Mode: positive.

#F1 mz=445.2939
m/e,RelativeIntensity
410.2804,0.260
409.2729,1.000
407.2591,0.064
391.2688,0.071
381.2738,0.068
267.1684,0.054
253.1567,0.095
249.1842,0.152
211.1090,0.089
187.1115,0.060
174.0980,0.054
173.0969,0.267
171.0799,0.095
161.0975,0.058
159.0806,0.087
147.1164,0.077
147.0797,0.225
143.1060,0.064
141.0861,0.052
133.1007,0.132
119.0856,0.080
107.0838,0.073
C27H41O5+; most likely C27H40O5 as [M+H]+. No structure assigned. Class: Steroids and steroid derivatives. Confidence 0.95. Elutes at 291 s.
Assigned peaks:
  119.0856: C9H11+
  133.1007: C10H13+
  143.1060: C8H15O2+
  147.0797: C10H11O+
  147.1164: C11H15+
  159.0806: C11H11O+
  171.0799: C12H11O+
  187.1115: C13H15O+
  249.1842: C16H25O2+
  253.1567: C18H21O+
  409.2729: C27H37O3+ (loss of 2 H2O)
  410.2804: C27H38O3+•

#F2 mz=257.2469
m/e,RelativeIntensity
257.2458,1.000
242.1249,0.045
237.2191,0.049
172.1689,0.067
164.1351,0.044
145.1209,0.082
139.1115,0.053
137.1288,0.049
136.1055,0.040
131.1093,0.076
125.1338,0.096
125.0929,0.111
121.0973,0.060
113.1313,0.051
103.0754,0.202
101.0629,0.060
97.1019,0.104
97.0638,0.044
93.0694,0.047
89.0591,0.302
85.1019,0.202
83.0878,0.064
C16H33O2+; most likely C16H32O2 as [M+H]+. No structure assigned. Class: Fatty Acyls. Confidence 0.94. Elutes at 456 s.
Chance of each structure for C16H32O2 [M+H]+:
  Methyl pentadecanoate, CCCCCCCCCCCCCCC(=O)OC (12%)
  Ethyl myristate, CCCCCCCCCCCCCC(=O)OCC (6%)
  Palmitic acid, CCCCCCCCCCCCCCCC(=O)O (5%)
  something else (77%)
Assigned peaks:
  85.1019: C6H13+
  93.0694: C7H9+
  97.0638: C6H9O+
  97.1019: C7H13+
  103.0754: C5H11O2+
  113.1313: C8H17+
  139.1115: C9H15O+
  257.2458: precursor

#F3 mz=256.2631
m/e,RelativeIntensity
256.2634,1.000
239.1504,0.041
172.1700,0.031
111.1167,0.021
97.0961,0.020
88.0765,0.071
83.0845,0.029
C16H34NO+; most likely C16H33NO as [M+H]+. No structure assigned. Confidence 0.94. Elutes at 422 s.
Chance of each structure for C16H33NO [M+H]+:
  Palmitamide, CCCCCCCCCCCCCCCC(N)=O (18%)
  something else (82%)
Assigned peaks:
  83.0845: C6H11+
  88.0765: C4H10NO+
  111.1167: C8H15+
  172.1700: C10H22NO+ (loss of C6H12)
  256.2634: precursor

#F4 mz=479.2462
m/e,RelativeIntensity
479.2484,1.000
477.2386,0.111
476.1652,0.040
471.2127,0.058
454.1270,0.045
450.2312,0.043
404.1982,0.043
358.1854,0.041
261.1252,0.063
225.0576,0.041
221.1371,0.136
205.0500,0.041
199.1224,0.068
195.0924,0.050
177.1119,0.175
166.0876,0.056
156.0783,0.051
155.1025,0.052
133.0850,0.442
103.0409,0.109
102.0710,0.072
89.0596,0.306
Ion formula C20H40NaO11+; adduct and structure open. Another ion of the same compound would help confirm this. Confidence 0.91. Elutes at 204 s.
Assigned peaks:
  89.0596: C4H9O2+
  133.0850: C6H13O3+
  177.1119: C8H17O4+
  205.0500: C11H9O4+
  221.1371: C10H21O5+
  479.2484: precursor

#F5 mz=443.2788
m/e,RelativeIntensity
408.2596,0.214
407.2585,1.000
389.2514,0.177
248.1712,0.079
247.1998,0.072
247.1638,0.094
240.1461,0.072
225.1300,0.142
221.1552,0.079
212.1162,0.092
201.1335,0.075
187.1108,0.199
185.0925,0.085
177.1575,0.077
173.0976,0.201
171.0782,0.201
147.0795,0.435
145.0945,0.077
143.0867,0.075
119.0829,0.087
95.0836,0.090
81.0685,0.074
Ion formula C27H39O5+; adduct and structure open. Confidence 0.95. Elutes at 285 s.
Assigned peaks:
  147.0795: C10H11O+
  187.1108: C13H15O+
  407.2585: C27H35O3+ (loss of 2 H2O)

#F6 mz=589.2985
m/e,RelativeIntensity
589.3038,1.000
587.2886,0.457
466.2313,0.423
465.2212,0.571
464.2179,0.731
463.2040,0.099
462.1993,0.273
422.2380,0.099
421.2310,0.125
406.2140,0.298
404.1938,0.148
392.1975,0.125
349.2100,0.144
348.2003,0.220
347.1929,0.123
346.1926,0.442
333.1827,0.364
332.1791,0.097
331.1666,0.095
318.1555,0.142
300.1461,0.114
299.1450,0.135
C33H41N4O6+; most likely C33H40N4O6 as [M+H]+. No structure assigned. Class: Tetrapyrroles and derivatives. Confidence 0.93. Elutes at 255 s.
Chance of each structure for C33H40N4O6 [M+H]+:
  CC=C1C(=Cc2[nH]c(C=C3N=C(CC4NC(=O)C(CC)=C4C)C(C)=C3CCC(=O)O)c(CCC(=O)O)c2C)NC(=O)C1C (in silico) (11%)
  something else (89%)
Assigned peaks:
  300.1461: C17H20N2O3+•
  318.1555: C17H22N2O4+•
  332.1791: C14H26N3O6+
  349.2100: C19H29N2O4+
  421.2310: C22H33N2O6+
  422.2380: C22H34N2O6+•
  462.1993: C26H28N3O5+
  464.2179: C26H30N3O5+
  466.2313: C26H32N3O5+
  589.3038: precursor

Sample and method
Organism or sample type: Homo sapiens
Instrument: maXis impact HD
Material: stool (fecal swab)
Method: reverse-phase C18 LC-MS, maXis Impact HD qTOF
Extract: 90% ethanol-water
Study: American Gut Phase 1 - Metabolomics
Keywords: human, stool, fecal, metabolome
Repository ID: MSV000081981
